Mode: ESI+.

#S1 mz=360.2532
[74.0970,27]
[81.0704,100] "C6H9+"
[82.0735,8]
[90.9771,6]
[95.0859,27] "C7H11+"
[137.1326,39] "C10H17+"
[163.0750,7] "C10H11O2+"
[165.0912,10] "C10H13O2+"
[205.0877,6]
[360.2545,23] "C22H34NO3+ (precursor)"
ID: Ion formula C22H34NO3+; adduct and structure open. Eluted at 7.1 min.

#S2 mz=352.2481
[74.0969,39]
[107.0859,21] "C8H11+"
[109.1013,20] "C8H13+"
[133.1015,18]
[149.0961,33] "C10H13O+"
[151.1119,31] "C10H15O+"
[167.1070,19] "C10H15O2+"
[253.1955,26] "C19H25+ loss of CH9NO4"
[271.2056,100] "C19H27O+ loss of CH7NO3"
[272.2086,24]
ID: Ion formula C20H34NO4+; adduct and structure open. Eluted at 7.1 min.

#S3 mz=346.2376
[60.0451,39] "C2H6NO+"
[74.0970,18] "C4H12N+"
[95.0861,19] "C7H11+"
[107.0857,14] "C8H11+"
[149.0961,100] "C10H13O+"
[163.1115,26] "C11H15O+"
[199.1117,20] "C14H15O+"
[215.1433,17] "C15H19O+"
[217.1221,34] "C14H17O2+"
[269.1892,15]
ID: Ion formula C21H32NO3+; adduct and structure open. Eluted at 7.2 min.

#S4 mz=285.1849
[59.0498,81] "C3H7O+"
[81.0702,14] "C6H9+"
[109.1017,14] "C8H13+"
[171.0804,100] "C12H11O+"
[172.0838,14]
[218.7626,15]
[227.1430,61] "C16H19O+ loss of C3H6O"
[229.1224,43] "C15H17O2+ loss of C4H8"
[267.1740,19] "C19H23O+ loss of H2O"
[285.1848,41] "C19H25O2+ (precursor)"
ID: Ion formula C19H25O2+; adduct and structure open. Eluted at 7.2 min.

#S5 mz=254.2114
[67.0549,55] "C5H7+"
[69.0703,22] "C5H9+"
[81.0704,75] "C6H9+"
[83.0856,21] "C6H11+"
[95.0860,100] "C7H11+"
[107.0854,21] "C8H11+"
[109.1016,62] "C8H13+"
[121.1010,32]
[219.1915,28]
[240.0968,93]
ID: Ion formula C15H28NO2+; adduct and structure open. Eluted at 7.3 min.

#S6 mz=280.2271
[60.0451,100] "C2H6NO+"
[69.0702,14] "C5H9+"
[81.0701,22] "C6H9+"
[95.0859,30] "C7H11+"
[97.0648,19] "C6H9O+"
[107.0856,17] "C8H11+"
[123.1165,14] "C9H15+"
[203.1788,24] "C15H23+ loss of C2H7NO2"
[221.1911,29] "C15H25O+ loss of C2H5NO"
[280.2271,46] "C17H30NO2+ (precursor)"
ID: Ion formula C17H30NO2+; adduct and structure open. Eluted at 7.3 min.

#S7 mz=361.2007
[74.0970,39]
[201.0909,100] "C13H13O2+"
[202.0936,23]
[217.9459,29]
[227.1066,37] "C15H15O2+"
[241.1573,19]
[283.1693,30] "C19H23O2+ loss of C2H6O3"
[301.1788,25]
[343.1898,84] "C21H27O4+ loss of H2O"
[344.1928,23]
ID: Ion C21H29O5+, likely [M+H]+ of C21H28O5; structure open. Class: Prenol lipids. Eluted at 7.3 min.
Ranked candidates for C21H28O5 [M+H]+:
COC(=O)C1(C)CCCC2(C)c3ccc(C(C)(C)OO)cc3C(=O)CC12: 7%
COC(=O)C1(C)CCCC2(C)c3cc(OC)cc(CCO)c3C(=O)CC12: 5%
other: 88%

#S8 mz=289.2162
[71.0498,27] "C4H7O+"
[95.0860,24] "C7H11+"
[99.0444,42] "C5H7O2+"
[109.1015,39] "C8H13+"
[133.1012,39]
[145.1014,26] "C11H13+"
[173.1324,100] "C13H17+"
[175.1482,59] "C13H19+"
[185.1324,29] "C14H17+"
[199.1482,28] "C15H19+ loss of C4H10O2"
ID: Ion formula C19H29O2+; adduct and structure open. Eluted at 7.4 min.

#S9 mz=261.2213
[93.0702,20] "C7H9+"
[95.0858,18] "C7H11+"
[119.0857,21] "C9H11+"
[121.1017,15]
[133.1013,22]
[147.1166,15] "C11H15+"
[159.1169,15] "C12H15+"
[173.1322,25] "C13H17+ loss of C5H12O"
[175.1481,100] "C13H19+ loss of C5H10O"
[243.2111,27] "C18H27+ loss of H2O"
ID: Ion formula C18H29O+; adduct and structure open. Eluted at 7.4 min.

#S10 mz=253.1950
[57.0706,26] "C4H9+"
[69.0705,24] "C5H9+"
[95.0859,35] "C7H11+"
[109.1014,34] "C8H13+"
[155.0853,38] "C12H11+ loss of C7H14"
[169.1006,37] "C13H13+ loss of C6H12"
[183.1171,33] "C14H15+ loss of C5H10"
[197.1326,100] "C15H17+ loss of C4H8"
[211.1488,33] "C16H19+ loss of C3H6"
[253.1950,91] "C19H25+ (precursor)"
ID: Ion formula C19H25+; adduct and structure open. May be an in-source fragment. Eluted at 7.4 min.

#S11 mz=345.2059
[59.0498,11] "C3H7O+"
[171.0803,14] "C12H11O+"
[203.1064,100] "C13H15O2+"
[204.1099,16]
[215.1066,7] "C14H15O2+"
[227.1429,9] "C16H19O+"
[229.1226,5] "C15H17O2+"
[257.1169,7] "C16H17O3+ loss of C5H12O"
[285.1848,8] "C19H25O2+ loss of C2H4O2"
[345.2019,8]
ID: Ion C21H29O4+, likely [M+H]+ of C21H28O4; structure open. Class: Prenol lipids. Eluted at 7.4 min.
Ranked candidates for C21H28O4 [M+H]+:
Methyl 15-hydroxy-7-oxodehydroabietate, COC(=O)C1(C)CCCC2(C)c3ccc(C(C)(C)O)cc3C(=O)CC12: 38%
COC(=O)C1(C)CCCC2(C)c3cc(OC)c(C(C)=O)cc3CCC12: 27%
COC(=O)C1(C)CCCC2(C)c3cc(O)c(C(C)C)cc3C(=O)CC12: 5%
other: 30%

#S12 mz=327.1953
[157.1011,7] "C12H13+"
[159.0804,100] "C11H11O+"
[160.0838,12]
[185.0961,38] "C13H13O+"
[211.1116,10] "C15H15O+"
[241.1224,14] "C16H17O2+ loss of C5H10O"
[252.1506,15] "C18H20O+•"
[267.1740,19] "C19H23O+ loss of C2H4O2"
[283.1689,7] "C19H23O2+ loss of C2H4O"
[327.1952,38] "C21H27O3+ (precursor)"
ID: Ion formula C21H27O3+; adduct and structure open. Eluted at 7.4 min.

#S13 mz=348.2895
[60.0451,16] "C2H6NO+"
[69.0703,6] "C5H9+"
[74.0970,20] "C4H12N+"
[81.0706,9] "C6H9+"
[95.0860,12] "C7H11+"
[107.0855,5] "C8H11+"
[109.1014,9] "C8H13+"
[121.1012,8]
[220.2298,6]
[348.2898,100] "C22H38NO2+ (precursor)"
ID: Ion formula C22H38NO2+; adduct and structure open. Eluted at 7.4 min.

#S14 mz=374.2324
[74.0970,57] "C4H12N+"
[107.0859,24] "C8H11+"
[109.1016,19] "C8H13+"
[133.1013,29]
[149.0961,100] "C10H13O+"
[150.0995,14]
[161.0957,18] "C11H13O+"
[269.1898,83] "C19H25O+"
[270.1935,21]
[297.1857,16] "C20H25O2+ loss of C2H7NO2"
ID: Ion formula C22H32NO4+; adduct and structure open. Eluted at 7.4 min.

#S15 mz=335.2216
[71.0498,29] "C4H7O+"
[74.0968,19]
[89.0602,67]
[93.0703,30] "C7H9+"
[95.0859,20] "C7H11+"
[109.1013,37] "C8H13+"
[121.1014,21]
[145.1017,25] "C11H13+"
[201.1637,100] "C15H21+"
[271.2046,18]
ID: Ion C20H31O4+, likely [M+H]+ of C20H30O4; structure open. Eluted at 7.5 min.
Ranked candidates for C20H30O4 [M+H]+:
CC(C)C1(O)C=C2C(=O)CC3C(C)(C(=O)O)CCCC3(C)C2CC1: 8%
CC1(C(=O)O)CCCC2(C)C3CC4OC(C)(C)C4(O)C=C3CCC12: 4%
other: 88%

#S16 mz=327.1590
[211.1116,12] "C15H15O+"
[238.0989,18] "C16H14O2+•"
[239.1062,47] "C16H15O2+ loss of C4H8O2"
[269.2255,13]
[281.1533,78] "C19H21O2+ loss of CH2O2"
[282.1570,19]
[283.1692,18] "C19H23O2+ loss of CO2"
[299.1639,100] "C19H23O3+ loss of CO"
[300.1673,24]
[327.1576,18] "C20H23O4+ (precursor)"
ID: Ion formula C20H23O4+; adduct and structure open. Eluted at 7.5 min.
Ranked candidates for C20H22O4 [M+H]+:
triptonolide, CC(C)c1ccc2c(c1O)C(=O)CC1C3=C(CCC21C)C(=O)OC3: 23%
CC(C)C1=CC2=CC3OC(=O)C4(C)CCC=C(C2=C(O)C1=O)C34C: 11%
CC(C)c1cc2c(cc1O)C1(C)CCCC3(C)C(=O)OC(=C31)C2=O: 9%
Triptoquinonide, CC(C)C1=CC(=O)C2=C(CCC3C4=C(CCC23C)C(=O)OC4)C1=O: 5%
other: 52%

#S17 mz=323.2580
[74.0971,9]
[93.0701,4] "C7H9+"
[95.0858,15] "C7H11+"
[107.0858,5] "C8H11+"
[109.1016,8] "C8H13+"
[121.1013,11]
[135.1164,12] "C10H15+"
[191.1793,100] "C14H23+"
[192.1831,15]
[265.1579,5]
ID: Ion C20H35O3+, likely [M+H]+ of C20H34O3; structure open. Eluted at 7.6 min.

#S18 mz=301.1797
[95.0859,20] "C7H11+"
[109.1014,87] "C8H13+"
[131.0856,100] "C10H11+"
[132.0890,11]
[133.0648,16] "C9H9O+"
[143.0855,17] "C11H11+"
[147.0804,8] "C10H11O+"
[255.1742,70] "C18H23O+ loss of CH2O2"
[256.1775,15]
[301.1796,91] "C19H25O3+ (precursor)"
ID: Ion formula C19H25O3+; adduct and structure open. Eluted at 7.6 min.

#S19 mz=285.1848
[85.0654,76] "C5H9O+"
[95.0858,21] "C7H11+"
[107.0859,20] "C8H11+"
[163.0753,100] "C10H11O2+"
[171.1169,21] "C13H15+"
[185.1328,20] "C14H17+"
[197.1325,19] "C15H17+ loss of C4H8O2"
[225.1273,53] "C16H17O+ loss of C3H8O"
[267.1744,27] "C19H23O+ loss of H2O"
[285.1835,25] "C19H25O2+ (precursor)"
ID: Ion formula C19H25O2+; adduct and structure open. Eluted at 7.6 min.

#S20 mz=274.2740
[57.0705,11] "C4H9+"
[70.0656,9]
[88.0761,12]
[93.0701,7] "C7H9+"
[106.0867,12]
[175.0152,9]
[217.1947,11]
[217.9645,11]
[256.2629,9] "C16H34NO+ loss of H2O"
[274.2739,100] "C16H36NO2+ (precursor)"
ID: Ion formula C16H36NO2+; adduct and structure open. Eluted at 7.6 min.

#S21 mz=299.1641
[95.0859,23] "C7H11+"
[109.1016,35] "C8H13+"
[123.1170,22] "C9H15+"
[131.0859,25] "C10H11+"
[133.1014,42]
[155.0855,76] "C12H11+"
[187.1120,20] "C13H15O+"
[211.1115,29] "C15H15O+ loss of C4H8O2"
[253.1581,24] "C18H21O+ loss of CH2O2"
[269.1534,100] "C18H21O2+ loss of CH2O"
ID: Ion formula C19H23O3+; adduct and structure open. Eluted at 7.7 min.

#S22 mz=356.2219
[74.0970,14] "C4H12N+"
[157.1009,14] "C12H13+"
[195.1167,36] "C15H15+"
[196.1205,6]
[209.1326,7] "C16H17+"
[251.1792,100] "C19H23+"
[252.1824,22]
[255.1375,13] "C17H19O2+"
[297.1844,22] "C20H25O2+ loss of C2H5NO"
[298.1886,8]
ID: Ion formula C22H30NO3+; adduct and structure open. Eluted at 7.7 min.

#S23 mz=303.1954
[81.0703,16] "C6H9+"
[95.0860,25] "C7H11+"
[109.1017,19] "C8H13+"
[121.1014,63]
[137.0962,51] "C9H13O+"
[139.1116,28] "C9H15O+"
[147.1166,19] "C11H15+"
[257.1900,53] "C18H25O+ loss of CH2O2"
[258.1934,18]
[303.1956,100] "C19H27O3+ (precursor)"
ID: Ion C19H27O3+, likely [M+H]+ of C19H26O3; structure open. Eluted at 7.8 min.
Ranked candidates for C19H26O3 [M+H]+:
CC1(C(=O)O)CCCC2(C)C3=CCC4CC3(CCC12)CC4=O: 14%
CC12CCCC3(COC1=O)C1CCC4CC1(CCC23)CC4=O: 10%
CC12CCCC3(OC1=O)C2CCC12CC(=O)C(CCC13C)C2: 5%
other: 71%

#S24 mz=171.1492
[57.0342,42] "C3H5O+"
[72.0450,92] "C3H6NO+ loss of C6H13N"
[83.0861,23] "C6H11+ loss of C3H8N2O"
[89.0714,100] "C3H9N2O+ loss of C6H10"
[131.9298,18]
[132.0807,28]
[146.0812,28]
[149.9405,30]
[150.0142,31]
[171.1493,82] "C9H19N2O+ (precursor)"
ID: Ion C9H19N2O+, likely [M+H]+ of C9H18N2O; structure open. Eluted at 7.8 min.

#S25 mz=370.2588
[74.0971,100]
[93.0703,46] "C7H9+"
[121.1014,43]
[135.1165,25] "C10H15+"
[149.0961,42] "C10H13O+"
[218.9858,22]
[243.2108,42] "C18H27+"
[268.2620,25]
[271.2053,67] "C19H27O+ loss of CH9NO4"
[289.2150,46]
ID: Ion formula C20H36NO5+; adduct and structure open. Eluted at 7.9 min.

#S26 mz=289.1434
[81.0703,15] "C6H9+"
[90.9772,16]
[137.0600,25] "C8H9O2+"
[163.0753,17] "C10H11O2+"
[187.0754,22] "C12H11O2+"
[191.1793,23]
[225.1273,45] "C16H17O+ loss of CH2O2 + H2O"
[243.1380,100] "C16H19O2+ loss of CH2O2"
[244.1414,17]
[289.1448,20] "C17H21O4+ (precursor)"
ID: Ion C17H21O4+, likely [M+H]+ of C17H20O4; structure open. Eluted at 7.9 min.
Ranked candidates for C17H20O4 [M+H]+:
CC1(C(=O)O)CCCC2(C)c3ccc(O)cc3C(=O)CC12: 44%
other: 56%

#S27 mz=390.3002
[57.0705,10] "C4H9+"
[74.0970,100] "C4H12N+"
[75.1003,3]
[80.9479,3]
[119.0854,2]
[133.1014,4]
[149.0233,5] "C8H5O3+"
[218.7989,9]
[345.2889,12]
[353.1731,6]
ID: Ion formula C24H40NO3+; adduct and structure open. Eluted at 7.9 min.

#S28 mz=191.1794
[95.0859,67] "C7H11+ loss of C7H12"
[107.0859,39] "C8H11+ loss of C6H12"
[109.1014,56] "C8H13+ loss of C6H10"
[121.1013,60]
[135.0441,56]
[135.1168,83] "C10H15+ loss of C4H8"
[139.9820,48]
[149.1325,36] "C11H17+ loss of C3H6"
[167.9769,63]
[191.1794,100] "C14H23+ (precursor)"
ID: Ion formula C14H23+; adduct and structure open. Eluted at 7.9 min.

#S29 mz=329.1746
[74.0970,47]
[81.0705,100] "C6H9+"
[95.0859,61] "C7H11+"
[107.0859,51] "C8H11+"
[109.1018,60] "C8H13+"
[123.1171,44] "C9H15+"
[135.1166,40] "C10H15+"
[219.2044,61]
[283.1703,58] "C19H23O2+ loss of CH2O2"
[313.1783,44]
ID: Ion formula C20H25O4+; adduct and structure open. Eluted at 8.0 min.

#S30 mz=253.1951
[95.0860,14] "C7H11+"
[155.0856,93] "C12H11+ loss of C7H14"
[156.0889,15]
[159.1169,29] "C12H15+ loss of C7H10"
[169.1012,27] "C13H13+ loss of C6H12"
[173.1327,14] "C13H17+ loss of C6H8"
[183.1168,18] "C14H15+ loss of C5H10"
[197.1326,43] "C15H17+ loss of C4H8"
[211.1481,70] "C16H19+ loss of C3H6"
[253.1950,100] "C19H25+ (precursor)"
ID: Ion formula C19H25+; adduct and structure open. Eluted at 8.0 min.

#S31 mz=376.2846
[57.0705,10] "C4H9+"
[74.0971,100] "C4H12N+"
[75.1002,3]
[80.9483,3]
[107.0857,4] "C8H11+"
[109.1009,3]
[121.1009,3]
[133.1010,16]
[178.1229,4]
[316.2262,4]
ID: Ion formula C23H38NO3+; adduct and structure open. Eluted at 8.0 min.

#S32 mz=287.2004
[90.9772,19]
[95.0861,15] "C7H11+"
[171.0805,76] "C12H11O+"
[191.1797,22] "C14H23+ loss of C5H4O2"
[213.1275,100] "C15H17O+ loss of C4H10O"
[214.1318,15]
[227.1429,70] "C16H19O+ loss of C3H8O"
[229.1228,15] "C15H17O2+ loss of C4H10"
[269.1901,29] "C19H25O+ loss of H2O"
[287.2006,62] "C19H27O2+ (precursor)"
ID: Ion formula C19H27O2+; adduct and structure open. Eluted at 8.0 min.

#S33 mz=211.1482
[69.0703,10] "C5H9+"
[71.0497,8]
[95.0860,8] "C7H11+"
[123.0808,22]
[153.0915,24]
[155.0856,100] "C12H11+ loss of C4H8"
[156.0889,13]
[169.1017,22] "C13H13+ loss of C3H6"
[171.0805,9]
[211.1484,16] "C16H19+ (precursor)"
ID: Ion formula C16H19+; adduct and structure open. May be an in-source fragment. Eluted at 8.0 min.

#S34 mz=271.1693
[69.0703,10] "C5H9+"
[88.0758,10]
[95.0861,14] "C7H11+"
[131.0856,29] "C10H11+"
[145.1010,16] "C11H13+"
[169.1012,56] "C13H13+"
[183.1176,11] "C14H15+ loss of C4H8O2"
[217.9564,16]
[225.1638,100] "C17H21+ loss of CH2O2"
[226.1673,19]
ID: Ion formula C18H23O2+; adduct and structure open. Eluted at 8.1 min.

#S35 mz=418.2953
[57.0706,18] "C4H9+"
[71.0861,14] "C5H11+"
[74.0970,100] "C4H12N+"
[75.1003,4]
[80.9483,3]
[85.1016,7] "C6H13+"
[149.0231,10] "C8H5O3+"
[203.1075,5] "C13H15O2+"
[218.9806,5]
[345.2054,5]
ID: Ion formula C25H40NO4+; adduct and structure open. Eluted at 8.1 min.

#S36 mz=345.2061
[74.0970,6]
[187.0752,10] "C12H11O2+"
[203.1066,100] "C13H15O2+"
[204.1099,16]
[215.1064,11] "C14H15O2+"
[229.1222,13] "C15H17O2+"
[243.1367,15]
[243.1729,10]
[285.1848,13] "C19H25O2+ loss of C2H4O2"
[345.2035,39] "C21H29O4+ (precursor)"
ID: Ion C21H29O4+, likely [M+H]+ of C21H28O4; structure open. Class: Prenol lipids. Eluted at 8.1 min.

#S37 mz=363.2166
[69.0342,49] "C4H5O+"
[74.0970,76]
[107.0858,31] "C8H11+"
[109.1015,38] "C8H13+"
[121.0286,29] "C7H5O2+"
[121.0650,30] "C8H9O+"
[163.0755,90] "C10H11O2+"
[175.1118,100] "C12H15O+"
[227.1428,37] "C16H19O+"
[245.1535,27] "C16H21O2+"
ID: Ion C21H31O5+, likely [M+H]+ of C21H30O5; structure open. Eluted at 8.2 min.

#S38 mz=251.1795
[57.0704,10] "C4H9+"
[59.0497,8]
[81.0701,8] "C6H9+"
[95.0858,9] "C7H11+"
[155.0853,8] "C12H11+ loss of C7H12"
[167.0855,9] "C13H11+ loss of C6H12"
[208.1239,10]
[209.1323,100] "C16H17+ loss of C3H6"
[210.1366,19]
[251.1797,40] "C19H23+ (precursor)"
ID: Ion formula C19H23+; adduct and structure open. May be an in-source fragment. Eluted at 8.2 min.

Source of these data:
Source given for the study: environmental samples
Instrument: Q Exactive HF
Preparation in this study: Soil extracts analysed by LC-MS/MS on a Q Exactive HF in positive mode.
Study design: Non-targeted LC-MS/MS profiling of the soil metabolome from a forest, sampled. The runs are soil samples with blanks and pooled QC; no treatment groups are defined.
Method: positive mode LC-MS/MS, Q Exactive HF
Material: forest soil
Setting: forest
Data set: Tuebingen Forest Soil Meta-Metabolome
